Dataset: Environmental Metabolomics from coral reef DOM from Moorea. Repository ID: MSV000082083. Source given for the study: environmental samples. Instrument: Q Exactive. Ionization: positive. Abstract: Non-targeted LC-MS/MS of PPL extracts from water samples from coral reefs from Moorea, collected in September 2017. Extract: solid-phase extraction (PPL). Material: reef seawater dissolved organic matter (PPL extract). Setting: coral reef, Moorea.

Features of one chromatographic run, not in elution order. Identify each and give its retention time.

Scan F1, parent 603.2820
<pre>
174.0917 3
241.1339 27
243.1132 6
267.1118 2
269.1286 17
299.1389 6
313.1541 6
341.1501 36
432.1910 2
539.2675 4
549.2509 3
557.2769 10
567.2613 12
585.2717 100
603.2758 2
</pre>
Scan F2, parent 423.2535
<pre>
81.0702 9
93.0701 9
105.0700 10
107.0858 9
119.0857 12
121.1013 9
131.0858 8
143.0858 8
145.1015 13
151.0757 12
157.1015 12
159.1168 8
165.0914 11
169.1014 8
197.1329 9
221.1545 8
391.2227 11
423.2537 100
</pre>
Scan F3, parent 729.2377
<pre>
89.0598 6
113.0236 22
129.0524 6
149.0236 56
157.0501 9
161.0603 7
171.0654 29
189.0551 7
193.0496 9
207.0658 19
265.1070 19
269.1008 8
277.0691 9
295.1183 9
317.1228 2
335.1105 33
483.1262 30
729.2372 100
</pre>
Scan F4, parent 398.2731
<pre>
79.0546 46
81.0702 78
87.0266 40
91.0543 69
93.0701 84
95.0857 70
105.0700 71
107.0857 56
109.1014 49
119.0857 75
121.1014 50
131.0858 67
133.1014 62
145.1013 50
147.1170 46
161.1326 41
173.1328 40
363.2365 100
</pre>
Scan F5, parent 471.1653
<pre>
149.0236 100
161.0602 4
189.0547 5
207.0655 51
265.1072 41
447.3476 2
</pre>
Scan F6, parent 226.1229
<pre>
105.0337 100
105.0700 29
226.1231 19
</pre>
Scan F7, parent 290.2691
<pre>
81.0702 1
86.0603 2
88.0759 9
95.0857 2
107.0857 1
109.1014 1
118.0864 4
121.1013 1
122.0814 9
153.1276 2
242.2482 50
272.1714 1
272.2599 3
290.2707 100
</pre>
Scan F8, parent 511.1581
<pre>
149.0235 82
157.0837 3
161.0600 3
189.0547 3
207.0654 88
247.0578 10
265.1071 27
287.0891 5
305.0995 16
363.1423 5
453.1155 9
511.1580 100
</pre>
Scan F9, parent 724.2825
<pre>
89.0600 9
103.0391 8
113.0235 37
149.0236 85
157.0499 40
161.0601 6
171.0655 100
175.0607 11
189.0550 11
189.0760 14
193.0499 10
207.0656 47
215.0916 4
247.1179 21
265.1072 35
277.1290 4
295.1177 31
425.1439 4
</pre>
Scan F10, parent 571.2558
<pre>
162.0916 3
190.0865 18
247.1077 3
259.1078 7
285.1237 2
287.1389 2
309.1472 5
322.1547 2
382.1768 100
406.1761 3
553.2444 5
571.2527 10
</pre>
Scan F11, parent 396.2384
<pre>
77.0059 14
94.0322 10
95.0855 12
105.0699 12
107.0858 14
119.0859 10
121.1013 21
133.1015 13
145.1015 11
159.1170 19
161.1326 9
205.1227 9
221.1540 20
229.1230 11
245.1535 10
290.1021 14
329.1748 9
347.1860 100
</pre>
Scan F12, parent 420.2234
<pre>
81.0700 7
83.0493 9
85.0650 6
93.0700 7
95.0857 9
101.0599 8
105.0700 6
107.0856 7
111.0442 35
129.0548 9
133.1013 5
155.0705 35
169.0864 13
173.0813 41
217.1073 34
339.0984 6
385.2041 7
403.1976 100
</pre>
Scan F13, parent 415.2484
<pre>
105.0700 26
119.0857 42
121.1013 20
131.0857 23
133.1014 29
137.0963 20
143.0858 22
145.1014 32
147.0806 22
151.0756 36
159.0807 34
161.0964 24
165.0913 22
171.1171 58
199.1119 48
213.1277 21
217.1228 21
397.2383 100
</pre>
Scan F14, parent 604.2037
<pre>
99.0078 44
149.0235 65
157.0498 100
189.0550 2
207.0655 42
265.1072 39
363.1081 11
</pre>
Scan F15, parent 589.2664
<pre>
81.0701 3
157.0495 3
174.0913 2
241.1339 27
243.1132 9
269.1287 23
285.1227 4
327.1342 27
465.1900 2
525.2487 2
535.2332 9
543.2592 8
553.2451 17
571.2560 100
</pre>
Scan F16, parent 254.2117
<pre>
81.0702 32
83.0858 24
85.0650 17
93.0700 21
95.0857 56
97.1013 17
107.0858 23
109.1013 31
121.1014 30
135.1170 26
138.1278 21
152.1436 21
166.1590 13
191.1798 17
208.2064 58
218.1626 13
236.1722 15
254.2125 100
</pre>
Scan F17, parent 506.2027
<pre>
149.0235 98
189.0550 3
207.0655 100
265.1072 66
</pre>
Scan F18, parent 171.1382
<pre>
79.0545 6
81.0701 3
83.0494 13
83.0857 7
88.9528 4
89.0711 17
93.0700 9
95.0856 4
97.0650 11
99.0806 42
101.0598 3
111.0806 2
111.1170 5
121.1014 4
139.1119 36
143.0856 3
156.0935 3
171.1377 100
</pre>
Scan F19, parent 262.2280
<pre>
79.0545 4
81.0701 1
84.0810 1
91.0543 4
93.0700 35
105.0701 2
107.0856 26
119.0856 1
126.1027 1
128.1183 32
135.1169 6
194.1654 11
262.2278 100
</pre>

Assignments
F1 (603.2820): C33H39N4O7+; most likely C33H38N4O7 as [M+H]+. No structure assigned. Class: Tetrapyrroles and derivatives. Estimated probability 0.97. Observed at 498 s.
Peak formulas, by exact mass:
  241.1339: C15H17N2O+
  243.1132: C14H15N2O2+
  269.1286: C16H17N2O2+
  299.1389: C17H19N2O3+
  313.1541: C18H21N2O3+
  341.1501: C19H21N2O4+
  557.2769: C32H37N4O5+ (loss of CH2O2)
  567.2613: C33H35N4O5+ (loss of 2 H2O)
  585.2717: C33H37N4O6+ (loss of H2O)
  603.2758: precursor
F2 (423.2535): Ion formula C27H35O4+; adduct and structure open. Estimated probability 0.97. Observed at 487 s.
Peak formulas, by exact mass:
  81.0702: C6H9+
  93.0701: C7H9+
  105.0700: C8H9+
  107.0858: C8H11+
  119.0857: C9H11+
  121.1013: C9H13+
  131.0858: C10H11+
  143.0858: C11H11+
  145.1015: C11H13+
  151.0757: C9H11O2+
  157.1015: C12H13+
  159.1168: C12H15+
  165.0914: C10H13O2+
  169.1014: C13H13+
  197.1329: C15H17+
  221.1545: C14H21O2+
  423.2537: precursor
F3 (729.2377): C34H42NaO16+; most likely C34H42O16 as [M+Na]+. No structure assigned. Another ion of the same compound would help confirm this. Observed at 537 s.
Peak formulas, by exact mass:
  89.0598: C4H9O2+
  113.0236: C5H5O3+
  129.0524: C4H10NaO3+
  149.0236: C8H5O3+
  157.0501: C7H9O4+
  161.0603: C10H9O2+
  171.0654: C8H11O4+
  189.0551: C11H9O3+
  193.0496: C10H9O4+
  207.0658: C11H11O4+
  265.1070: C14H17O5+
  269.1008: C11H18NaO6+
  277.0691: C12H14NaO6+
  295.1183: C15H19O6+
  317.1228: C14H21O8+
  335.1105: C15H20NaO7+
  483.1262: C23H24NaO10+
  729.2372: precursor
F4 (398.2731): C22H40NO3S+; most likely C22H39NO3S as [M+H]+. No structure assigned. Observed at 510 s.
Peak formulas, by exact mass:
  79.0546: C6H7+
  81.0702: C6H9+
  87.0266: C4H7S+
  91.0543: C7H7+
  93.0701: C7H9+
  95.0857: C7H11+
  105.0700: C8H9+
  107.0857: C8H11+
  109.1014: C8H13+
  119.0857: C9H11+
  121.1014: C9H13+
  131.0858: C10H11+
  133.1014: C10H13+
  145.1013: C11H13+
  147.1170: C11H15+
  161.1326: C12H17+
  173.1328: C13H17+
  363.2365: C22H35O2S+ (loss of H2O + NH3)
F5 (471.1653): Ion formula probably C25H27O9+. Another ion of the same compound would help confirm this. Estimated probability 0.76. Observed at 499 s.
Peak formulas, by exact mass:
  149.0236: C8H5O3+
  161.0602: C10H9O2+
  189.0547: C11H9O3+
  207.0655: C11H11O4+
  265.1072: C14H17O5+
F6 (226.1229): Ion formula C15H16NO+; adduct and structure open. Class: Benzene and substituted derivatives. Observed at 498 s.
Peak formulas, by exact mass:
  105.0337: C7H5O+
  105.0700: C8H9+
  226.1231: precursor
F7 (290.2691): Ion formula C16H36NO3+; adduct and structure open. Class: Organonitrogen compounds. Observed at 530 s.
Peak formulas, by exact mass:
  88.0759: C4H10NO+
  118.0864: C5H12NO2+
  122.0814: C4H12NO3+
  242.2482: C15H32NO+ (loss of CH4O2)
  290.2707: precursor
F8 (511.1581): C25H28NaO10+; most likely C25H28O10 as [M+Na]+. No structure assigned. Estimated probability 0.98. Observed at 509 s.
Peak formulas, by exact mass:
  149.0235: C8H5O3+
  207.0654: C11H11O4+
  247.0578: C11H12NaO5+
  265.1071: C14H17O5+
  287.0891: C14H16NaO5+
  305.0995: C14H18NaO6+
  363.1423: C17H24NaO7+
  453.1155: C22H22NaO9+ (loss of C3H6O)
  511.1580: precursor
Chance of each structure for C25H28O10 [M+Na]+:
  CC(O)COC(=O)c1ccc(C(=O)OCC(C)OC(=O)c2ccc(C(=O)OCC(C)O)cc2)cc1 25%
  CC(O)COC(=O)c1ccccc1C(=O)OCC(C)OC(=O)c1ccccc1C(=O)OCC(C)O (in silico) 6%
  none of these 69%
F9 (724.2825): C34H46NO16+; most likely C34H42O16 as [M+NH4]+. No structure assigned. Estimated probability 0.98. Observed at 537 s.
Peak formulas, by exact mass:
  89.0600: C4H9O2+
  103.0391: C4H7O3+
  113.0235: C5H5O3+
  149.0236: C8H5O3+
  157.0499: C7H9O4+
  161.0601: C10H9O2+
  171.0655: C8H11O4+
  175.0607: C7H11O5+
  189.0550: C11H9O3+
  189.0760: C8H13O5+
  193.0499: C10H9O4+
  207.0656: C11H11O4+
  215.0916: C10H15O5+
  247.1179: C11H19O6+
  265.1072: C14H17O5+
  295.1177: C15H19O6+
  425.1439: C20H25O10+
F10 (571.2558): C32H35N4O6+; most likely C32H34N4O6 as [M+H]+. No structure assigned. Observed at 513 s.
Peak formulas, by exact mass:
  190.0865: C11H12NO2+
  259.1078: C14H15N2O3+
  382.1768: C21H24N3O4+
  553.2444: C32H33N4O5+ (loss of H2O)
  571.2527: precursor
F11 (396.2384): C21H34NO6+; most likely C21H30O6 as [M+NH4]+. No structure assigned. Observed at 517 s.
Peak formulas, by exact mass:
  95.0855: C7H11+
  105.0699: C8H9+
  107.0858: C8H11+
  119.0859: C9H11+
  121.1013: C9H13+
  133.1015: C10H13+
  145.1015: C11H13+
  159.1170: C12H15+
  161.1326: C12H17+
  205.1227: C13H17O2+
  221.1540: C14H21O2+
  245.1535: C16H21O2+
  329.1748: C20H25O4+ (loss of CH9NO2)
  347.1860: C20H27O5+ (loss of CH7NO)
F12 (420.2234): C19H34NO9+; most likely C19H30O9 as [M+NH4]+. No structure assigned. Observed at 496 s.
Peak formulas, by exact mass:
  81.0700: C6H9+
  83.0493: C5H7O+
  85.0650: C5H9O+
  93.0700: C7H9+
  95.0857: C7H11+
  101.0599: C5H9O2+
  105.0700: C8H9+
  107.0856: C8H11+
  111.0442: C6H7O2+
  129.0548: C6H9O3+
  133.1013: C10H13+
  155.0705: C8H11O3+
  169.0864: C9H13O3+
  173.0813: C8H13O4+
  217.1073: C10H17O5+
  403.1976: C19H31O9+ (loss of NH3)
F13 (415.2484): Ion formula C25H35O5+; adduct and structure open. Estimated probability 1.00. Observed at 498 s.
Peak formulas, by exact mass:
  105.0700: C8H9+
  119.0857: C9H11+
  121.1013: C9H13+
  131.0857: C10H11+
  133.1014: C10H13+
  137.0963: C9H13O+
  143.0858: C11H11+
  145.1014: C11H13+
  147.0806: C10H11O+
  151.0756: C9H11O2+
  159.0807: C11H11O+
  161.0964: C11H13O+
  165.0913: C10H13O2+
  171.1171: C13H15+
  199.1119: C14H15O+
  213.1277: C15H17O+
  217.1228: C14H17O2+
  397.2383: C25H33O4+ (loss of H2O)
F14 (604.2037): C29H34NO13+; most likely C29H30O13 as [M+NH4]+. No structure assigned. Class: Carboxylic acids and derivatives. Estimated probability 0.95. Observed at 543 s.
Peak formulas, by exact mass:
  99.0078: C4H3O3+
  149.0235: C8H5O3+
  157.0498: C7H9O4+
  207.0655: C11H11O4+
  265.1072: C14H17O5+
  363.1081: C18H19O8+
F15 (589.2664): C32H37N4O7+; most likely C32H36N4O7 as [M+H]+. No structure assigned. Class: Tetrapyrroles and derivatives. Observed at 547 s.
Peak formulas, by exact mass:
  241.1339: C15H17N2O+
  243.1132: C14H15N2O2+
  269.1287: C16H17N2O2+
  327.1342: C18H19N2O4+
  535.2332: C32H31N4O4+ (loss of 3 H2O)
  553.2451: C32H33N4O5+ (loss of 2 H2O)
  571.2560: C32H35N4O6+ (loss of H2O)
F16 (254.2117): Ion formula C15H28NO2+; adduct and structure open. Estimated probability 0.99. Observed at 528 s.
Peak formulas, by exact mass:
  81.0702: C6H9+
  83.0858: C6H11+
  85.0650: C5H9O+
  93.0700: C7H9+
  95.0857: C7H11+
  97.1013: C7H13+
  107.0858: C8H11+
  109.1013: C8H13+
  121.1014: C9H13+
  135.1170: C10H15+
  138.1278: C9H16N+
  152.1436: C10H18N+
  166.1590: C11H20N+ (loss of C4H8O2)
  191.1798: C14H23+ (loss of CH5NO2)
  208.2064: C14H26N+ (loss of CH2O2)
  254.2125: precursor
F17 (506.2027): C25H32NO10+; most likely C25H28O10 as [M+NH4]+. No structure assigned. Class: Carboxylic acids and derivatives. Observed at 509 s.
Peak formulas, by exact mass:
  149.0235: C8H5O3+
  207.0655: C11H11O4+
  265.1072: C14H17O5+
Chance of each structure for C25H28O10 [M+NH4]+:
  CC(O)COC(=O)c1ccc(C(=O)OCC(C)OC(=O)c2ccc(C(=O)OCC(C)O)cc2)cc1 6%
  CC(O)COC(=O)c1ccccc1C(=O)OCC(C)OC(=O)c1ccccc1C(=O)OCC(C)O (in silico) 4%
  none of these 90%
F18 (171.1382): C10H19O2+; most likely C10H18O2 as [M+H]+. No structure assigned. Observed at 546 s.
Peak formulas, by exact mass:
  79.0545: C6H7+ (loss of C4H12O2)
  81.0701: C6H9+ (loss of C4H10O2)
  83.0494: C5H7O+ (loss of C5H12O)
  83.0857: C6H11+ (loss of C4H8O2)
  93.0700: C7H9+ (loss of C3H10O2)
  95.0856: C7H11+ (loss of C3H8O2)
  97.0650: C6H9O+ (loss of C4H10O)
  99.0806: C6H11O+ (loss of C4H8O)
  101.0598: C5H9O2+ (loss of C5H10)
  111.0806: C7H11O+ (loss of C3H8O)
  111.1170: C8H15+ (loss of C2H4O2)
  121.1014: C9H13+ (loss of CH6O2)
  139.1119: C9H15O+ (loss of CH4O)
  171.1377: precursor
F19 (262.2280): C16H28N3+; most likely C16H27N3 as [M+H]+. No structure assigned. Estimated probability 0.87. Observed at 511 s.
Peak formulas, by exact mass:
  79.0545: C6H7+
  91.0543: C7H7+
  93.0700: C7H9+
  105.0701: C8H9+
  107.0856: C8H11+
  128.1183: C6H14N3+
  135.1169: C10H15+
  194.1654: C11H20N3+ (loss of C5H8)
  262.2278: precursor
